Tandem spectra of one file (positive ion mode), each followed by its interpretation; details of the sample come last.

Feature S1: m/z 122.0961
++++ (60-100%): [105.070 [C8H9+ loss of NH3]]
++ (5-25%): [79.054 [C6H7+ loss of C2H5N] 95.058 103.054 105.030 107.950]
Call: Composition C8H12N+; not identified further. Likely class: Benzene and substituted derivatives. RT 130 s.

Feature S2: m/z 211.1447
++++ (60-100%): [211.145 [C11H19N2O2+ precursor]]
++ (5-25%): [86.097 [C5H12N+] 183.148 [C10H19N2O+ loss of CO]]
+ (0-5%): [84.959 90.903 95.084 [C7H11+] 125.979 130.962 138.128 [C9H16N+ loss of C2H3NO2] 139.137 142.983 154.070 155.119 166.095 167.015 167.154 [C10H19N2+ loss of CO2]]
Call: Composition C11H19N2O2+; not identified further. Likely class: Carboxylic acids and derivatives. RT 79 s.
Ranked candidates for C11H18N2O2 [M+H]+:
- Cyclo(proline-leucine), CC(C)CC1NC(=O)C2CCCN2C1=O (0.30)
- something else (0.70)

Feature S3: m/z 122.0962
++++ (60-100%): [105.069 [C8H9+ loss of NH3]]
+++ (25-60%): [122.098]
++ (5-25%): [79.054 [C6H7+ loss of C2H5N] 79.979 97.950]
Call: Composition C8H12N+; not identified further. RT 142 s.

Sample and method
Species named by the depositors: Homo sapiens
Acquired on: maXis
Preparation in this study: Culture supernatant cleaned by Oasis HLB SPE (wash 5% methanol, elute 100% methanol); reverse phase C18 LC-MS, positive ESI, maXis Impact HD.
Run details: method: C18 reverse phase, positive ESI, maXis Impact HD; material: culture supernatant; medium: reinforced clostridial medium; setting: aerobic; extract: SPE, 100% methanol elution; strain: Escherichia coli MS 196-1
Project: HMP cultures full set
Keywords: bacteria, cultures, gut
